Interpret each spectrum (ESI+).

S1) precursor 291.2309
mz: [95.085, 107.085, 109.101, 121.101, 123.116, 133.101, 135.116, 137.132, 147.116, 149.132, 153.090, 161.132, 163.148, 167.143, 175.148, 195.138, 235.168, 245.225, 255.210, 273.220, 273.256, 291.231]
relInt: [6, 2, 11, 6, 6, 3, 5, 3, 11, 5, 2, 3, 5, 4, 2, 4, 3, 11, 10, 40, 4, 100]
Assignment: Likely formula C19H30O2 ([M+H]+, ion C19H31O2+). It comes off at 18.9 min.
Fragment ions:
  m/z 95.085 C7H11+
  m/z 107.085 C8H11+
  m/z 109.101 C8H13+
  m/z 121.101 C9H13+
  m/z 123.116 C9H15+
  m/z 133.101 C10H13+
  m/z 135.116 C10H15+
  m/z 137.132 C10H17+
  m/z 147.116 C11H15+
  m/z 149.132 C11H17+
  m/z 153.090 C9H13O2+
  m/z 161.132 C12H17+
  m/z 163.148 C12H19+
  m/z 167.143 C11H19O+
  m/z 175.148 C13H19+
  m/z 195.138 C12H19O2+ (loss of C7H12)
  m/z 235.168 C15H23O2+ (loss of C4H8)
  m/z 245.225 C18H29+ (loss of CH2O2)
  m/z 255.210 C19H27+ (loss of 2 H2O)
  m/z 273.220 C19H29O+ (loss of H2O)
  m/z 291.231 C19H31O2+ precursor

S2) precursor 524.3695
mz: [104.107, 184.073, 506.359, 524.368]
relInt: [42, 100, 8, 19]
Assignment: lysophosphatidylcholine; LPC 18:0; C26H54NO7P; [M+H]+. It comes off at 25.0 min.
Fragment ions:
  m/z 104.107 C5H14NO+
  m/z 184.073 C5H15NO4P+
  m/z 506.359 C26H53NO6P+ (loss of H2O)
  m/z 524.368 C26H55NO7P+ precursor

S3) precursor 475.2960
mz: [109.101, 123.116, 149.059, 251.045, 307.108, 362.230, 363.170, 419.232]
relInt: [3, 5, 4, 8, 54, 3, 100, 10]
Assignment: Likely formula C28H43O4P ([M+H]+, ion C28H44O4P+). Likely class: Organic phosphoric acids and derivatives. It comes off at 19.8 min.
Fragment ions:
  m/z 123.116 C9H15+
  m/z 251.045 C12H12O4P+
  m/z 307.108 C16H20O4P+
  m/z 363.170 C20H28O4P+
  m/z 419.232 C24H36O4P+ (loss of C4H8)
Ranked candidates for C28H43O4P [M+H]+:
  bis(2,4-ditert-butylphenyl) hydrogen phosphate, CC(C)(C)c1ccc(OP(=O)(O)Oc2ccc(C(C)(C)C)cc2C(C)(C)C)c(C(C)(C)C)c1: 54%
  something else: 46%

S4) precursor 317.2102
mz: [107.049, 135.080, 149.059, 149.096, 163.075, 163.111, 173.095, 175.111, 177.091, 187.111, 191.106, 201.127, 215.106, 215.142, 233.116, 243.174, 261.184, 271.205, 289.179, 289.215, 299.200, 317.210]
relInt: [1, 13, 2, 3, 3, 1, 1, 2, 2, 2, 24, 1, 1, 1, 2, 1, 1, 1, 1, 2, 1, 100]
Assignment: Ion formula C20H29O3+; adduct and structure open. It comes off at 19.9 min.
Fragment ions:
  m/z 135.080 C9H11O+
  m/z 149.059 C9H9O2+
  m/z 149.096 C10H13O+
  m/z 163.075 C10H11O2+
  m/z 163.111 C11H15O+
  m/z 173.095 C12H13O+
  m/z 175.111 C12H15O+
  m/z 177.091 C11H13O2+
  m/z 187.111 C13H15O+
  m/z 191.106 C12H15O2+
  m/z 215.106 C14H15O2+
  m/z 215.142 C15H19O+
  m/z 233.116 C14H17O3+ (loss of C6H12)
  m/z 261.184 C17H25O2+ (loss of C3H4O)
  m/z 289.179 C18H25O3+ (loss of C2H4)
  m/z 289.215 C19H29O2+ (loss of CO)
  m/z 299.200 C20H27O2+ (loss of H2O)
  m/z 317.210 C20H29O3+ precursor

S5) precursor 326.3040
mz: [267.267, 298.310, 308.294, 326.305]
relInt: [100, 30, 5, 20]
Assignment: Likely formula C20H39NO2 ([M+H]+, ion C20H40NO2+). It comes off at 24.1 min.
Fragment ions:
  m/z 267.267 C18H35O+ (loss of C2H5NO)
  m/z 298.310 C19H40NO+ (loss of CO)
  m/z 308.294 C20H38NO+ (loss of H2O)
  m/z 326.305 C20H40NO2+ precursor
Ranked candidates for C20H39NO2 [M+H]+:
  N-(2-oxoethyl)octadecanamide, CCCCCCCCCCCCCCCCCC(=O)NCC=O: 18%
  something else: 82%

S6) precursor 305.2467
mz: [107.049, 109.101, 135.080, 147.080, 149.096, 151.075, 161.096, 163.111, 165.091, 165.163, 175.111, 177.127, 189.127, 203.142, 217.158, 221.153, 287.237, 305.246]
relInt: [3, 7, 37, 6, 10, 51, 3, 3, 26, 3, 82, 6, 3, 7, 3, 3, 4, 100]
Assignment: Ion formula C20H33O2+; adduct and structure open. It comes off at 25.6 min.
Fragment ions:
  m/z 107.049 C7H7O+
  m/z 109.101 C8H13+
  m/z 135.080 C9H11O+
  m/z 147.080 C10H11O+
  m/z 149.096 C10H13O+
  m/z 151.075 C9H11O2+
  m/z 165.091 C10H13O2+
  m/z 175.111 C12H15O+
  m/z 177.127 C12H17O+
  m/z 189.127 C13H17O+
  m/z 203.142 C14H19O+
  m/z 287.237 C20H31O+ (loss of H2O)
  m/z 305.246 C20H33O2+ precursor

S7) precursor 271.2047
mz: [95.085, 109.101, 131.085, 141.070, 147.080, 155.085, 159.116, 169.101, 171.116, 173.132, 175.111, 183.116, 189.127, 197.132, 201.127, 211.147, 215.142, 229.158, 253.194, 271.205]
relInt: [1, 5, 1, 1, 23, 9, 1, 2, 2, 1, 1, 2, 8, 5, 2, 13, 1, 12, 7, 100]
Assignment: Ion formula C19H27O+; adduct and structure open. Likely class: Prenol lipids. It comes off at 21.9 min.
Fragment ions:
  m/z 109.101 C8H13+
  m/z 141.070 C11H9+
  m/z 147.080 C10H11O+
  m/z 155.085 C12H11+
  m/z 169.101 C13H13+
  m/z 171.116 C13H15+
  m/z 173.132 C13H17+ (loss of C6H10O)
  m/z 183.116 C14H15+ (loss of C5H12O)
  m/z 189.127 C13H17O+ (loss of C6H10)
  m/z 197.132 C15H17+ (loss of C4H10O)
  m/z 201.127 C14H17O+ (loss of C5H10)
  m/z 211.147 C16H19+ (loss of C3H8O)
  m/z 215.142 C15H19O+ (loss of C4H8)
  m/z 229.158 C16H21O+ (loss of C3H6)
  m/z 253.194 C19H25+ (loss of H2O)
  m/z 271.205 C19H27O+ precursor
Ranked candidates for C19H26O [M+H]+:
  CC(C)c1ccc2c(c1)C(=O)CC1C(C)CCCC21C (in silico): 7%
  1,1,4a-trimethyl-7-propan-2-yl-3,4-dihydro-2H-fluoren-9-ol, CC(C)c1ccc2c(c1)C(O)=C1C(C)(C)CCCC12C: 5%
  something else: 88%

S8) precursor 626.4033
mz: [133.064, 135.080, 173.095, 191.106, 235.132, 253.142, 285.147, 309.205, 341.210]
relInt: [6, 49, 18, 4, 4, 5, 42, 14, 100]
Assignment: Likely formula C37H52O7 ([M+NH4]+, ion C37H56NO7+). Likely class: Benzene and substituted derivatives. It comes off at 21.9 min.
Fragment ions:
  m/z 133.064 C9H9O+
  m/z 135.080 C9H11O+
  m/z 173.095 C12H13O+
  m/z 253.142 C14H21O4+
  m/z 285.147 C18H21O3+
  m/z 309.205 C18H29O4+
  m/z 341.210 C22H29O3+

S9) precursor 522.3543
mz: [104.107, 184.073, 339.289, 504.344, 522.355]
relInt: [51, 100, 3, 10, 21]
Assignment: [M+H]+ of LPC 18:1, C26H52NO7P (rule-based lipid annotation). The chain is known only by its carbons and double bonds. It comes off at 20.2 min.
Fragment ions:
  m/z 104.107 C5H14NO+
  m/z 184.073 C5H15NO4P+
  m/z 504.344 C26H51NO6P+ (loss of H2O)
  m/z 522.355 C26H53NO7P+ precursor

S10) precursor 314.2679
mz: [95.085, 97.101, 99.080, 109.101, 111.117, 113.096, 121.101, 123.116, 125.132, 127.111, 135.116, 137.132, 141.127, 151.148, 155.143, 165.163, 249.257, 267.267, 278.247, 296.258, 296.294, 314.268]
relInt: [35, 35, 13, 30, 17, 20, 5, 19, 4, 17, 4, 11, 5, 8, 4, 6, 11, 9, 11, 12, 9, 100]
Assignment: Likely formula C18H35NO3 ([M+H]+, ion C18H36NO3+). It comes off at 22.7 min.
Fragment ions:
  m/z 95.085 C7H11+
  m/z 97.101 C7H13+
  m/z 99.080 C6H11O+
  m/z 109.101 C8H13+
  m/z 111.117 C8H15+
  m/z 113.096 C7H13O+
  m/z 121.101 C9H13+
  m/z 123.116 C9H15+
  m/z 125.132 C9H17+
  m/z 127.111 C8H15O+
  m/z 135.116 C10H15+
  m/z 137.132 C10H17+
  m/z 141.127 C9H17O+
  m/z 151.148 C11H19+
  m/z 155.143 C10H19O+
  m/z 165.163 C12H21+
  m/z 278.247 C18H32NO+ (loss of 2 H2O)
  m/z 296.258 C18H34NO2+ (loss of H2O)
  m/z 314.268 C18H36NO3+ precursor

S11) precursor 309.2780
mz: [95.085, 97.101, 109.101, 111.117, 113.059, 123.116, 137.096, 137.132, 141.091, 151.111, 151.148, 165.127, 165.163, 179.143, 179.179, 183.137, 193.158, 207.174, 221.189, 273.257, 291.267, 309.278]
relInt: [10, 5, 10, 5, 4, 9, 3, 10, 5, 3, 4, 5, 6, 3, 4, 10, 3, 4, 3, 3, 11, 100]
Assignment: Ion formula C20H37O2+; adduct and structure open. It comes off at 25.7 min.
Fragment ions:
  m/z 95.085 C7H11+
  m/z 97.101 C7H13+
  m/z 109.101 C8H13+
  m/z 111.117 C8H15+
  m/z 113.059 C6H9O2+
  m/z 123.116 C9H15+
  m/z 137.096 C9H13O+
  m/z 137.132 C10H17+
  m/z 141.091 C8H13O2+
  m/z 151.111 C10H15O+
  m/z 151.148 C11H19+
  m/z 165.127 C11H17O+
  m/z 165.163 C12H21+
  m/z 179.143 C12H19O+
  m/z 179.179 C13H23+
  m/z 183.137 C11H19O2+
  m/z 193.158 C13H21O+
  m/z 207.174 C14H23O+
  m/z 221.189 C15H25O+ (loss of C5H12O)
  m/z 273.257 C20H33+ (loss of 2 H2O)
  m/z 291.267 C20H35O+ (loss of H2O)
  m/z 309.278 C20H37O2+ precursor

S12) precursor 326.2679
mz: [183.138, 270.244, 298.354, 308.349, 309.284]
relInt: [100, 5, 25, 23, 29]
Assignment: Ion formula C19H36NO3+; adduct and structure open. It comes off at 18.2 min.
Fragment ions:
  m/z 183.138 C11H19O2+
  m/z 270.244 C16H32NO2+ (loss of C3H4O)

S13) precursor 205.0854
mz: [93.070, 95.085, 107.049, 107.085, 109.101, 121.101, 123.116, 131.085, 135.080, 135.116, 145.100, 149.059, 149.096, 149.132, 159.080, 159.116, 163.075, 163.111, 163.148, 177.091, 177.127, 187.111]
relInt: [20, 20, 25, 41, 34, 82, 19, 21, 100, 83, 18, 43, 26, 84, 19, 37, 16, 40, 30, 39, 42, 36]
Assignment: Ion formula C12H13O3+; adduct and structure open. It comes off at 25.8 min.
Fragment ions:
  m/z 93.070 C7H9+
  m/z 107.049 C7H7O+ (loss of C5H6O2)
  m/z 107.085 C8H11+ (loss of C4H2O3)
  m/z 121.101 C9H13+ (loss of C3O3)
  m/z 131.085 C10H11+ (loss of C2H2O3)
  m/z 135.080 C9H11O+ (loss of C3H2O2)
  m/z 149.059 C9H9O2+ (loss of C3H4O)
  m/z 149.096 C10H13O+ (loss of C2O2)
  m/z 159.080 C11H11O+ (loss of CH2O2)
  m/z 163.075 C10H11O2+ (loss of C2H2O)
  m/z 177.091 C11H13O2+ (loss of CO)

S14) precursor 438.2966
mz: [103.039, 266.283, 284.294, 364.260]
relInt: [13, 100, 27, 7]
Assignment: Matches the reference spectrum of LPE O-16:1: C21H44NO6P, ion [M+H]+. Class: ether lysophosphatidylethanolamine. It comes off at 21.7 min.
Fragment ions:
  m/z 266.283 C18H36N+
  m/z 284.294 C18H38NO+
  m/z 364.260 C18H39NO4P+ (loss of C3H6O2)

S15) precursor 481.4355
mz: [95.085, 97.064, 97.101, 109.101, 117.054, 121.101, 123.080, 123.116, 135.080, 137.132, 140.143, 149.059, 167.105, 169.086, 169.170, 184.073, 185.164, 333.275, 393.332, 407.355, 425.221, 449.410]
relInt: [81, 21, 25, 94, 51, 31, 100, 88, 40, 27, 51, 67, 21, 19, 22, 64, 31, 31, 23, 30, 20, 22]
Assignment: Formula only (level 4): C29H56N2O3, [M+H]+. It comes off at 25.2 min.
Fragment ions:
  m/z 95.085 C7H11+
  m/z 97.064 C6H9O+
  m/z 97.101 C7H13+
  m/z 109.101 C8H13+
  m/z 117.054 C5H9O3+
  m/z 121.101 C9H13+
  m/z 123.080 C8H11O+
  m/z 123.116 C9H15+
  m/z 135.080 C9H11O+
  m/z 137.132 C10H17+
  m/z 140.143 C9H18N+
  m/z 149.059 C9H9O2+
  m/z 169.086 C9H13O3+
  m/z 169.170 C10H21N2+
  m/z 185.164 C10H21N2O+
  m/z 449.410 C28H53N2O2+ (loss of CH4O)

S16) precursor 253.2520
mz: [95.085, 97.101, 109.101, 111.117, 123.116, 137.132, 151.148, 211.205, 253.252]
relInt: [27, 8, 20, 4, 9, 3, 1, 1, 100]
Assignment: Ion formula C17H33O+; adduct and structure open. It comes off at 22.5 min.
Fragment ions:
  m/z 95.085 C7H11+
  m/z 97.101 C7H13+
  m/z 109.101 C8H13+
  m/z 111.117 C8H15+
  m/z 123.116 C9H15+
  m/z 137.132 C10H17+
  m/z 151.148 C11H19+
  m/z 253.252 C17H33O+ precursor
Ranked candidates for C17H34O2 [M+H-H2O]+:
  1-hydroxyheptadecan-4-one, CCCCCCCCCCCCCC(=O)CCCO: 11%
  2-hydroxyheptadecan-4-one, CCCCCCCCCCCCCC(=O)CC(C)O: 9%
  4-hydroxyheptadecan-6-one, CCCCCCCCCCCC(=O)CC(O)CCC: 9%
  FA 17:0, CCCCCCCCCCCCCCCCC(=O)O: 5%
  something else: 66%

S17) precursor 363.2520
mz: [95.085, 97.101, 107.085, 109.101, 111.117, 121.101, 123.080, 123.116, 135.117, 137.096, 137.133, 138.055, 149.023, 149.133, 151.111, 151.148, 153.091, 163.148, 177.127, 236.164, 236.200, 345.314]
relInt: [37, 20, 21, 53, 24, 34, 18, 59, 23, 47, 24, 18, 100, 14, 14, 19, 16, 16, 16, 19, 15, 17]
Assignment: Likely formula C22H34O4 ([M+H]+, ion C22H35O4+). It comes off at 26.1 min.
Fragment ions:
  m/z 95.085 C7H11+
  m/z 97.101 C7H13+
  m/z 107.085 C8H11+
  m/z 109.101 C8H13+
  m/z 111.117 C8H15+
  m/z 121.101 C9H13+
  m/z 123.080 C8H11O+
  m/z 123.116 C9H15+
  m/z 135.117 C10H15+
  m/z 137.096 C9H13O+
  m/z 137.133 C10H17+
  m/z 149.023 C8H5O3+
  m/z 149.133 C11H17+
  m/z 151.111 C10H15O+
  m/z 151.148 C11H19+
  m/z 153.091 C9H13O2+
  m/z 163.148 C12H19+
  m/z 177.127 C12H17O+

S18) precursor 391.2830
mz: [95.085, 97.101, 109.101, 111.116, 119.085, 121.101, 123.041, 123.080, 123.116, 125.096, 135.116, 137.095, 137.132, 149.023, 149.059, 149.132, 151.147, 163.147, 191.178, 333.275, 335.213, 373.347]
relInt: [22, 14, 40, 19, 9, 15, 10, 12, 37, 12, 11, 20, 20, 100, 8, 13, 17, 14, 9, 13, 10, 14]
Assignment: Likely formula C24H38O4 ([M+H]+, ion C24H39O4+). It comes off at 25.7 min.
Fragment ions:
  m/z 95.085 C7H11+
  m/z 97.101 C7H13+
  m/z 109.101 C8H13+
  m/z 111.116 C8H15+
  m/z 119.085 C9H11+
  m/z 121.101 C9H13+
  m/z 123.080 C8H11O+
  m/z 123.116 C9H15+
  m/z 125.096 C8H13O+
  m/z 135.116 C10H15+
  m/z 137.095 C9H13O+
  m/z 137.132 C10H17+
  m/z 149.023 C8H5O3+
  m/z 149.059 C9H9O2+
  m/z 149.132 C11H17+
  m/z 151.147 C11H19+
  m/z 163.147 C12H19+
  m/z 191.178 C14H23+

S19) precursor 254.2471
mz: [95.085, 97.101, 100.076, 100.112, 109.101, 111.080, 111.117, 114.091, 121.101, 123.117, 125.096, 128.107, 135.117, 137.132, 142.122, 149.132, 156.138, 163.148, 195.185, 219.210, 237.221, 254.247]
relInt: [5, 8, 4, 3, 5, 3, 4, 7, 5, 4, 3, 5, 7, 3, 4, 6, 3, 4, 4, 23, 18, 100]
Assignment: Likely formula C16H31NO ([M+H]+, ion C16H32NO+). Likely class: Fatty Acyls. It comes off at 20.2 min.
Fragment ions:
  m/z 95.085 C7H11+
  m/z 97.101 C7H13+
  m/z 100.076 C5H10NO+
  m/z 100.112 C6H14N+
  m/z 109.101 C8H13+
  m/z 111.080 C7H11O+
  m/z 111.117 C8H15+
  m/z 114.091 C6H12NO+
  m/z 121.101 C9H13+
  m/z 123.117 C9H15+
  m/z 125.096 C8H13O+
  m/z 128.107 C7H14NO+
  m/z 135.117 C10H15+
  m/z 137.132 C10H17+
  m/z 142.122 C8H16NO+
  m/z 156.138 C9H18NO+ (loss of C7H14)
  m/z 219.210 C16H27+ (loss of H2O + NH3)
  m/z 237.221 C16H29O+ (loss of NH3)
  m/z 254.247 C16H32NO+ precursor

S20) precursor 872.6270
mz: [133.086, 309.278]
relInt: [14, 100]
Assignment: Likely formula C44H86O15 ([M+NH4]+, ion C44H90NO15+). It comes off at 23.2 min.
Fragment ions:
  m/z 133.086 C6H13O3+
  m/z 309.278 C20H37O2+
Ranked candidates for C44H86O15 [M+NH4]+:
  CCCCCCCCC=CCCCCCCCC(=O)OCCOCCOCCOCCOCCOCCOCCOCCOCCOCCOCCOCCOCCO (in silico): 20%
  something else: 80%

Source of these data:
Source: Homo sapiens
Mass spectrometer: LTQ Orbitrap Velos
Preparation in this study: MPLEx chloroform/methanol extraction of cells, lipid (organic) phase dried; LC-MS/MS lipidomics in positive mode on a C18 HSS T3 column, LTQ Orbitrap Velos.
Time: 0 h
Material: primary lung fibroblasts
Method: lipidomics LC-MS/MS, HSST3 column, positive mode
Treatment: mock infection (control)
Title: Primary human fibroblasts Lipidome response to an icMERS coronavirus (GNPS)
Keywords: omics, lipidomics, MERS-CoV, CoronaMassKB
